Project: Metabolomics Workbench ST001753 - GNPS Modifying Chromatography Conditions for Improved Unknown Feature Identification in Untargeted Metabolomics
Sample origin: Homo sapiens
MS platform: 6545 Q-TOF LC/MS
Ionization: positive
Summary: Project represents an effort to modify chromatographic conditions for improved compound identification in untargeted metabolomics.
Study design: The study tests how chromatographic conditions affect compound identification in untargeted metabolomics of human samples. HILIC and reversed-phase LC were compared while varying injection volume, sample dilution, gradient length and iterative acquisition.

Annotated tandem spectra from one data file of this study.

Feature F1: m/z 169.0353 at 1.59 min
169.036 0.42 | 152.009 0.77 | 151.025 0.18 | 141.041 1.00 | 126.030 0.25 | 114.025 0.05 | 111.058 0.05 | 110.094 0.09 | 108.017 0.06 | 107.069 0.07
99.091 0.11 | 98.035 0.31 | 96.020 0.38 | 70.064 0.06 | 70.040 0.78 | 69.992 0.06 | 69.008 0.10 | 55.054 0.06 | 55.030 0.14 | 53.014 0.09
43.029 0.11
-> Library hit: Uric acid; C5H4N4O3; [M+H]+; O=c1[nH]c(=O)c2[nH]c(=O)[nH]c2[nH]1. Class: Organoheterocyclic compounds > Imidazopyrimidines.
Assigned peaks: 55.030: C2H3N2+ (loss of C3H2N2O3) | 69.008: C2HN2O+ (loss of C3H4N2O2) | 69.992: C2NO2+ (loss of C3H5N3O) | 98.035: C3H4N3O+ (loss of C2HNO2) | 126.030: C4H4N3O2+ (loss of HNCO) | 141.041: C4H5N4O2+ (loss of CO) | 151.025: C5H3N4O2+ (loss of H2O) | 169.036: C5H5N4O3+ (precursor)

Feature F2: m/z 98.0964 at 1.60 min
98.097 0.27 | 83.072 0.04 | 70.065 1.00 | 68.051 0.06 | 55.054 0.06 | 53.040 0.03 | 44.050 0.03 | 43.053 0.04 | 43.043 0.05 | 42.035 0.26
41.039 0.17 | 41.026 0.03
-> Composition C6H12N+; not identified further.
Structure candidates, most likely first: 1-methylpiperidin-3-ol, CN1CCCC(O)C1 as [M+H-H2O]+: 10% | 1-methyl-1-azoniabicyclo[3.1.0]hexane, C[N+]12CCCC1C2 as [M]+: 5% | 1-ethyl-3,4-dihydro-2H-pyrrol-1-ium, CC[N+]1=CCCC1 as [M]+: 3% | not listed: 82%
Assigned peaks: 41.039: C3H5+ (loss of C3H7N) | 55.054: C4H7+ (loss of C2H5N) | 70.065: C4H8N+ (loss of C2H4) | 98.097: C6H12N+ (precursor)

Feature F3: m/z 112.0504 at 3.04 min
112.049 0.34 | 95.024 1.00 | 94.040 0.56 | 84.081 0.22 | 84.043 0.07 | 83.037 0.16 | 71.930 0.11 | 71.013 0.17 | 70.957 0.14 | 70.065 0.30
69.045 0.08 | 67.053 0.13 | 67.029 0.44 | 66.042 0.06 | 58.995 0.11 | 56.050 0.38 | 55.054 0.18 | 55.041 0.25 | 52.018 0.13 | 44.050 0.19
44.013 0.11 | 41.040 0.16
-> Likely formula C4H5N3O ([M+H]+, ion C4H6N3O+). Class: Diazines.
Structure candidates for C4H5N3O [M+H]+, most likely first: Cytosine, N=c1ccnc(O)[nH]1: 32% | not listed: 68%
Assigned peaks: 44.013: CH2NO+ (loss of C3H4N2) | 44.050: C2H6N+ (loss of C2N2O) | 52.018: C3H2N+ (loss of CH4N2O) | 56.050: C3H6N+ (loss of CN2O) | 67.029: C3H3N2+ (loss of CH3NO) | 69.045: C3H5N2+ (loss of HNCO) | 94.040: C4H4N3+ (loss of H2O) | 95.024: C4H3N2O+ (loss of NH3)

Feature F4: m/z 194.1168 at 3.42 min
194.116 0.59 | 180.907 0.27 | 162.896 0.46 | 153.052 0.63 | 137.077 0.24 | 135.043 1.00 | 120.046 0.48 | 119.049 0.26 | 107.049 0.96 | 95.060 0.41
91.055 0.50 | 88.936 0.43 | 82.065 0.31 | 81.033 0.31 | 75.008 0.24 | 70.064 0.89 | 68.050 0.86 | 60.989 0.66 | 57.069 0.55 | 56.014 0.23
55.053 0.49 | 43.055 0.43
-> Composition C11H16NO2+; not identified further.
Assigned peaks: 43.055: C3H7+ (loss of C8H9NO2) | 55.053: C4H7+ (loss of C7H9NO2) | 56.014: C2H2NO+ (loss of C9H14O) | 57.069: C4H9+ (loss of C7H7NO2) | 68.050: C4H6N+ (loss of C7H10O2) | 70.064: C4H8N+ (loss of C7H8O2) | 81.033: C5H5O+ (loss of C6H11NO) | 82.065: C5H8N+ (loss of C6H8O2) | 91.055: C7H7+ (loss of C4H9NO2) | 107.049: C7H7O+ (loss of C4H9NO) | 119.049: C8H7O+ (loss of C3H9NO) | 135.043: C8H7O2+ (loss of C3H9N) | 194.116: C11H16NO2+ (precursor)

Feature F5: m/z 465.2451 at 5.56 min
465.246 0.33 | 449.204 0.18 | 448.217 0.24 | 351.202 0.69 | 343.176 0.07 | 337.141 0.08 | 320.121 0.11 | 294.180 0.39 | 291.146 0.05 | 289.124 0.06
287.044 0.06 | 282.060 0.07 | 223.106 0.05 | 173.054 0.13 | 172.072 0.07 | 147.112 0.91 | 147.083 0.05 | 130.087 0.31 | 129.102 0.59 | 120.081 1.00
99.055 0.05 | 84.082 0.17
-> Likely formula C21H32N6O6 ([M+H]+, ion C21H33N6O6+). Class: Polypeptides.
Structure candidates for C21H32N6O6 [M+H]+, most likely first: NCCCCC(NC(=O)C(Cc1ccccc1)NC(=O)CNC(=O)C(N)CC(N)=O)C(=O)O (in silico): 21% | not listed: 79%
Assigned peaks: 99.055: C4H7N2O+ | 120.081: C8H10N+ | 129.102: C6H13N2O+ | 130.087: C6H12NO2+ | 147.112: C6H15N2O2+ | 172.072: C6H10N3O3+ | 289.124: C9H17N6O5+ (loss of C12H16O) | 294.180: C15H24N3O3+ (loss of C6H9N3O3) | 320.121: C13H16N6O4+• | 343.176: C18H23N4O3+ (loss of C3H10N2O3) | 351.202: C17H27N4O4+ (loss of C4H6N2O2) | 448.217: C21H30N5O6+ (loss of NH3) | 465.246: C21H33N6O6+ (precursor)

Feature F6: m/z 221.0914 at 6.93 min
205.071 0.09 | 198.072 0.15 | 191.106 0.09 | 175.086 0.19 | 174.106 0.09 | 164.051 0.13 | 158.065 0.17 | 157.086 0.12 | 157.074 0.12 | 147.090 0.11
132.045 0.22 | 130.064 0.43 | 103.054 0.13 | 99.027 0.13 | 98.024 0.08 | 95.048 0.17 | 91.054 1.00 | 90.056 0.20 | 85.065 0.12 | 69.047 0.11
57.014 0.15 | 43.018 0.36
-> Composition C11H13N2O3+; not identified further.
Assigned peaks: 43.018: C2H3O+ (loss of C9H10N2O2) | 85.065: C5H9O+ (loss of C6H4N2O2) | 90.056: C3H8NO2+ (loss of C8H5NO) | 91.054: C7H7+ (loss of C4H6N2O3) | 95.048: C6H7O+ (loss of C5H6N2O2) | 98.024: C4H4NO2+ (loss of C7H9NO) | 103.054: C8H7+ (loss of C3H6N2O3) | 175.086: C10H11N2O+ (loss of CH2O2)

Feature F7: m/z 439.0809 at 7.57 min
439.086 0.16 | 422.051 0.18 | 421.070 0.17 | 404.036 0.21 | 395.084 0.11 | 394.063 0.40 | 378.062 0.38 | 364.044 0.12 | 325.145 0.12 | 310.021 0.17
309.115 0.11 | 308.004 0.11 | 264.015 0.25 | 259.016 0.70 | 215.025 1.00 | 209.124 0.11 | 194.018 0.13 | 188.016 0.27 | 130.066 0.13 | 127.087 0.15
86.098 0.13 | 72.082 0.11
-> Precursor ion composition C16H14ClF2N8O3+; no structure assigned.
Assigned peaks: 127.087: C6H11N2O+ | 130.066: C6H9FNO+ | 309.115: C12H13F2N7O+• | 378.062: C15H12ClFN6O3+• | 394.063: C15H11ClF2N7O2+ (loss of CH3NO) | 439.086: C16H14ClF2N8O3+ (precursor)

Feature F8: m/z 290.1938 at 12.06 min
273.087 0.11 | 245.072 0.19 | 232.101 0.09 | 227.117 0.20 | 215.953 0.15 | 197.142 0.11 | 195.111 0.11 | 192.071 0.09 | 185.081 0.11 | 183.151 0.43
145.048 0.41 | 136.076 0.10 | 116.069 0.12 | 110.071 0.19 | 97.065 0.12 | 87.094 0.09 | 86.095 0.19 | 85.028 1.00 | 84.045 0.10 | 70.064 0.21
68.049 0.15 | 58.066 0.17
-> [M+H]+ of CAR 7:0;O, C14H27NO5 (rule-based lipid annotation). Only the carbons, unsaturation and extra oxygens of the chain are known.
Assigned peaks: 68.049: C4H6N+ | 70.064: C4H8N+ | 84.045: C4H6NO+ | 85.028: C4H5O2+ | 97.065: C6H9O+ (loss of C8H19NO4) | 136.076: C8H10NO+ (loss of C6H18O4)

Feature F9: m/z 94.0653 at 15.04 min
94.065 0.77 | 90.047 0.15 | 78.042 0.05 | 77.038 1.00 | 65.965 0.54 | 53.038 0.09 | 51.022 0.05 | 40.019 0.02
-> Composition C6H8N+; not identified further.
Assigned peaks: 51.022: C4H3+ (loss of C2H5N) | 53.038: C4H5+ (loss of C2H3N) | 77.038: C6H5+ (loss of NH3) | 94.065: C6H8N+ (precursor)

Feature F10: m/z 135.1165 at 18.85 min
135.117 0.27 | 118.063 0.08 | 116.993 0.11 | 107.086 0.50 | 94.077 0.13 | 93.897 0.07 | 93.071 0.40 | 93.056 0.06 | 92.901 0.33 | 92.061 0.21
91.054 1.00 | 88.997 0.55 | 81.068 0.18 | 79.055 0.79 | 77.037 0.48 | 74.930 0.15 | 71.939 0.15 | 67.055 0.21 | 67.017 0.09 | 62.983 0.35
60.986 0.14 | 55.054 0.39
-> Composition C10H15+; not identified further.
Assigned peaks: 55.054: C4H7+ (loss of C6H8) | 67.055: C5H7+ (loss of C5H8) | 79.055: C6H7+ (loss of C4H8) | 91.054: C7H7+ (loss of C3H8) | 92.061: C7H8+• | 93.071: C7H9+ (loss of C3H6) | 107.086: C8H11+ (loss of C2H4) | 135.117: C10H15+ (precursor)

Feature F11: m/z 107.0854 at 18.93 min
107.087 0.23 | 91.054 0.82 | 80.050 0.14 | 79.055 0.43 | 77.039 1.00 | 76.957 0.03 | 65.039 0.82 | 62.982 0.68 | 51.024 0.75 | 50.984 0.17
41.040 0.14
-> Composition C8H11+; not identified further.
Assigned peaks: 65.039: C5H5+ (loss of C3H6) | 77.039: C6H5+ (loss of C2H6) | 79.055: C6H7+ (loss of C2H4) | 91.054: C7H7+ (loss of CH4)

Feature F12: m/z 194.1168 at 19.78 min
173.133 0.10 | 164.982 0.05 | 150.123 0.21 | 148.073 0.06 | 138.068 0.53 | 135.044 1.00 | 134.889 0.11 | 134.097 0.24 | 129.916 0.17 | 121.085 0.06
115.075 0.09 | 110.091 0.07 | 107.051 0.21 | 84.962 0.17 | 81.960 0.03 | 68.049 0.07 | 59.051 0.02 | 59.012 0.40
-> Likely formula C11H15NO2 ([M+H]+, ion C11H16NO2+).
Structure candidates for C11H15NO2 [M+H]+, most likely first: 1,3-Benzodioxolylbutanamine, CCC(N)Cc1ccc2c(c1)OCO2: 7% | CNC(C)Cc1cccc(C(=O)O)c1 (in silico): 4% | not listed: 89%
Assigned peaks: 59.012: C2H3O2+ (loss of C9H13N) | 68.049: C4H6N+ (loss of C7H10O2) | 115.075: C6H11O2+ (loss of C5H5N) | 134.097: C9H12N+ (loss of C2H4O2) | 135.044: C8H7O2+ (loss of C3H9N) | 138.068: C8H10O2+•

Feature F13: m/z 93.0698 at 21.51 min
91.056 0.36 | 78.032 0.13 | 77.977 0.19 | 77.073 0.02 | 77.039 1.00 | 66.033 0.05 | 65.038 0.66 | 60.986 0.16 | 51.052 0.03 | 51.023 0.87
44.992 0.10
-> Composition C7H9+; not identified further.
Assigned peaks: 51.023: C4H3+ (loss of C3H6) | 65.038: C5H5+ (loss of C2H4) | 77.039: C6H5+ (loss of CH4)

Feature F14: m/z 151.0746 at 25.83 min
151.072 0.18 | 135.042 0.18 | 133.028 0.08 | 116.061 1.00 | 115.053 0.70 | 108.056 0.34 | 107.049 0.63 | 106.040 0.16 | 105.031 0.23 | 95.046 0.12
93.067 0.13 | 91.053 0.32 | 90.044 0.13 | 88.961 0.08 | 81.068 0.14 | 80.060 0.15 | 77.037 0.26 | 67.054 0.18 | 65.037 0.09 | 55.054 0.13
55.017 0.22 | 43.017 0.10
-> Composition C9H11O2+; not identified further.
Assigned peaks: 43.017: C2H3O+ (loss of C7H8O) | 55.017: C3H3O+ (loss of C6H8O) | 55.054: C4H7+ (loss of C5H4O2) | 67.054: C5H7+ (loss of C4H4O2) | 91.053: C7H7+ (loss of C2H4O2) | 107.049: C7H7O+ (loss of C2H4O) | 108.056: C7H8O+• | 116.061: C9H8+•

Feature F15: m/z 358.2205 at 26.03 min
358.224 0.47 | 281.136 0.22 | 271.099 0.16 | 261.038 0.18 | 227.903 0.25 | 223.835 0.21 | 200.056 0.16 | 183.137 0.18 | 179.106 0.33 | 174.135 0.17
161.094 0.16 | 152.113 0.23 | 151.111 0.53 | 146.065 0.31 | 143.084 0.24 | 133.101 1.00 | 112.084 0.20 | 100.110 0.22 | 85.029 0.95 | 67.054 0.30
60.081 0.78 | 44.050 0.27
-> [M+H]+ of CAR 11:2;O2, C18H31NO6 (rule-based lipid annotation). The places of the oxygens and of any double bond are not determined.
Assigned peaks: 44.050: C2H6N+ | 60.081: C3H10N+ | 67.054: C5H7+ | 85.029: C4H5O2+ | 133.101: C10H13+ | 151.111: C10H15O+ | 179.106: C11H15O2+ (loss of C7H17NO4) | 183.137: C11H19O2+ (loss of C7H13NO4) | 358.224: C18H32NO6+ (precursor)

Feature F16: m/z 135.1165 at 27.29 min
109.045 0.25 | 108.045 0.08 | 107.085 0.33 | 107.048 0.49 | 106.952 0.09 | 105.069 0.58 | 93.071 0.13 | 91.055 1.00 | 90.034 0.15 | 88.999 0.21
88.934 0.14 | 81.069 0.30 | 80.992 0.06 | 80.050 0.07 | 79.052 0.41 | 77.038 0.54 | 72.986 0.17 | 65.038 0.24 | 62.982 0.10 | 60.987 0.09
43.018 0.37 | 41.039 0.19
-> Composition C10H15+; not identified further.
Assigned peaks: 41.039: C3H5+ (loss of C7H10) | 65.038: C5H5+ (loss of C5H10) | 77.038: C6H5+ (loss of C4H10) | 81.069: C6H9+ (loss of C4H6) | 91.055: C7H7+ (loss of C3H8) | 105.069: C8H9+ (loss of C2H6) | 107.085: C8H11+ (loss of C2H4)

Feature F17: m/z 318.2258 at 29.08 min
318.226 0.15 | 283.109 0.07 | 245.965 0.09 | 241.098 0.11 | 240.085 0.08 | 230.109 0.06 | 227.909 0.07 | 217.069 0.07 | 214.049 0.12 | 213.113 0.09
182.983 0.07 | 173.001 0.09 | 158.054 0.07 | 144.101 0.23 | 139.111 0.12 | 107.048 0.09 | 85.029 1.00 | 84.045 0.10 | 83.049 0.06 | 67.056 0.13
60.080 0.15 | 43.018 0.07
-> Level 3: CAR 9:0;O | C16H31NO5 | [M+H]+.
Assigned peaks: 43.018: C2H3O+ | 60.080: C3H10N+ | 83.049: C5H7O+ | 84.045: C4H6NO+ | 85.029: C4H5O2+ | 139.111: C9H15O+ (loss of C7H17NO4) | 144.101: C7H14NO2+ (loss of C9H18O3) | 318.226: C16H32NO5+ (precursor)

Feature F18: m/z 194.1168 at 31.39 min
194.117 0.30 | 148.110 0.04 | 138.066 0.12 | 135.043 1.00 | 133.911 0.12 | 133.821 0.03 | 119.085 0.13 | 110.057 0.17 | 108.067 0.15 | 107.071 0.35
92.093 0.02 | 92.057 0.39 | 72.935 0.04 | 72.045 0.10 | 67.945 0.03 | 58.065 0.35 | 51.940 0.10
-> Likely formula C11H15NO2 ([M+H]+, ion C11H16NO2+).
Structure candidates for C11H15NO2 [M+H]+, most likely first: CNC(C)Cc1cccc(C(=O)O)c1 (in silico): 10% | 1,3-Benzodioxolylbutanamine, CCC(N)Cc1ccc2c(c1)OCO2: 10% | 4-[2-(methylamino)propyl]benzoic acid, CNC(C)Cc1ccc(C(=O)O)cc1: 7% | not listed: 73%
Assigned peaks: 58.065: C3H8N+ (loss of C8H8O2) | 72.045: C3H6NO+ (loss of C8H10O) | 119.085: C9H11+ (loss of C2H5NO2) | 135.043: C8H7O2+ (loss of C3H9N) | 194.117: C11H16NO2+ (precursor)

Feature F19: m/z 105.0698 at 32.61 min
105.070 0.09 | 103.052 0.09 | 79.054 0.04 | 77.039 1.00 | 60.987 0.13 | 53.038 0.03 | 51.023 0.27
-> Composition C8H9+; not identified further.
Assigned peaks: 51.023: C4H3+ (loss of C4H6) | 77.039: C6H5+ (loss of C2H4) | 79.054: C6H7+ (loss of C2H2) | 105.070: C8H9+ (precursor)

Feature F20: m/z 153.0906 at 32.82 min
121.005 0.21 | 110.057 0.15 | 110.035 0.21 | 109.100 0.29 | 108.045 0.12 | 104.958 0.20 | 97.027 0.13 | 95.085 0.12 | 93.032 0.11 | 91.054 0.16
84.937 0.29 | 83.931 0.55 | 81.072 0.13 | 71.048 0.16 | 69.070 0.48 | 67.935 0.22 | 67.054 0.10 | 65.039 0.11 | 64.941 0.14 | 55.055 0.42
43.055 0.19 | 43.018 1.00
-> Composition C9H13O2+; not identified further.
Assigned peaks: 43.018: C2H3O+ (loss of C7H10O) | 43.055: C3H7+ (loss of C6H6O2) | 55.055: C4H7+ (loss of C5H6O2) | 65.039: C5H5+ (loss of C4H8O2) | 67.054: C5H7+ (loss of C4H6O2) | 69.070: C5H9+ (loss of C4H4O2) | 71.048: C4H7O+ (loss of C5H6O) | 91.054: C7H7+ (loss of C2H6O2) | 95.085: C7H11+ (loss of C2H2O2) | 97.027: C5H5O2+ (loss of C4H8) | 109.100: C8H13+ (loss of CO2)

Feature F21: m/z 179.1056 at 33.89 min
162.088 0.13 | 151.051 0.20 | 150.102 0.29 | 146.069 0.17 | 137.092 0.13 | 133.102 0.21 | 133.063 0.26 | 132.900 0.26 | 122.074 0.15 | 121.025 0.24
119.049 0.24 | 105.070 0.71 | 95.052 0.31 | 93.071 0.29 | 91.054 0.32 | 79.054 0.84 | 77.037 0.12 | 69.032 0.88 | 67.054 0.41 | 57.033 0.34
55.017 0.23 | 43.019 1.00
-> Composition C11H15O2+; not identified further.
Assigned peaks: 43.019: C2H3O+ (loss of C9H12O) | 57.033: C3H5O+ (loss of C8H10O) | 67.054: C5H7+ (loss of C6H8O2) | 79.054: C6H7+ (loss of C5H8O2) | 91.054: C7H7+ (loss of C4H8O2) | 105.070: C8H9+ (loss of C3H6O2) | 119.049: C8H7O+ (loss of C3H8O) | 133.102: C10H13+ (loss of CH2O2)

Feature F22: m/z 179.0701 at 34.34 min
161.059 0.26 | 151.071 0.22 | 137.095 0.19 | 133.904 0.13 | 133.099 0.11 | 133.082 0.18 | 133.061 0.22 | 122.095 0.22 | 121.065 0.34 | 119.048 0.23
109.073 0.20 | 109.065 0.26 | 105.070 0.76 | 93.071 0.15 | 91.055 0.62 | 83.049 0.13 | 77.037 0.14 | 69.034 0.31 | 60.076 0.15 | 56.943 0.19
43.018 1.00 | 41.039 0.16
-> Composition C10H11O3+; not identified further.
Assigned peaks: 41.039: C3H5+ (loss of C7H6O3) | 43.018: C2H3O+ (loss of C8H8O2) | 69.034: C4H5O+ (loss of C6H6O2) | 83.049: C5H7O+ (loss of C5H4O2) | 91.055: C7H7+ (loss of C3H4O3) | 93.071: C7H9+ (loss of C3H2O3) | 105.070: C8H9+ (loss of C2H2O3) | 109.065: C7H9O+ (loss of C3H2O2) | 119.048: C8H7O+ (loss of C2H4O2) | 121.065: C8H9O+ (loss of C2H2O2) | 161.059: C10H9O2+ (loss of H2O)

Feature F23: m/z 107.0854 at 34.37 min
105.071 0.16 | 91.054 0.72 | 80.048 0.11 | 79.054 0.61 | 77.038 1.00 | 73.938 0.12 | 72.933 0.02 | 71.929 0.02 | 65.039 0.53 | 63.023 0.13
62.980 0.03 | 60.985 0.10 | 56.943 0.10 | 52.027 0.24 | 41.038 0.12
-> Composition C8H11+; not identified further.
Assigned peaks: 41.038: C3H5+ (loss of C5H6) | 63.023: C5H3+ (loss of C3H8) | 65.039: C5H5+ (loss of C3H6) | 77.038: C6H5+ (loss of C2H6) | 79.054: C6H7+ (loss of C2H4) | 91.054: C7H7+ (loss of CH4)

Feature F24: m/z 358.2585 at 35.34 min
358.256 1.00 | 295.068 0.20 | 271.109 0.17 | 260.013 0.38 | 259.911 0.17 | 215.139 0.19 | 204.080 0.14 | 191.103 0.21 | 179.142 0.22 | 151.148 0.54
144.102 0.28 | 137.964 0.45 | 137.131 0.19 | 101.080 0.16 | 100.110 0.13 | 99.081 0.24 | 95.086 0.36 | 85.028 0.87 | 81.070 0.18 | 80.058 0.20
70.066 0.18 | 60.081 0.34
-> CAR 12:1;O, C19H35NO5, [M+H]+; acylcarnitine by its class-specific fragments.
Assigned peaks: 60.081: C3H10N+ | 70.066: C4H8N+ | 81.070: C6H9+ | 85.028: C4H5O2+ | 95.086: C7H11+ | 99.081: C6H11O+ | 144.102: C7H14NO2+ | 151.148: C11H19+ | 179.142: C12H19O+ (loss of C7H17NO4) | 358.256: C19H36NO5+ (precursor)

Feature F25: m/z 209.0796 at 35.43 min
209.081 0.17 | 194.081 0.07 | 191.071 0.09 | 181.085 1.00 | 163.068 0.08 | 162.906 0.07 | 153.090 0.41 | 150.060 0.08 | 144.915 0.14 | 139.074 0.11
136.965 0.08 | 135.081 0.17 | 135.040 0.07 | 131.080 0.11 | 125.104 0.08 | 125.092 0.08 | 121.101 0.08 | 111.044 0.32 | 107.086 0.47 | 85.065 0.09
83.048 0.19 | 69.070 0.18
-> Composition C11H13O4+; not identified further.
Assigned peaks: 69.070: C5H9+ (loss of C6H4O4) | 83.048: C5H7O+ (loss of C6H6O3) | 85.065: C5H9O+ (loss of C6H4O3) | 107.086: C8H11+ (loss of C3H2O4) | 111.044: C6H7O2+ (loss of C5H6O2) | 121.101: C9H13+ (loss of C2O4) | 135.081: C9H11O+ (loss of C2H2O3) | 181.085: C10H13O3+ (loss of CO) | 209.081: C11H13O4+ (precursor)
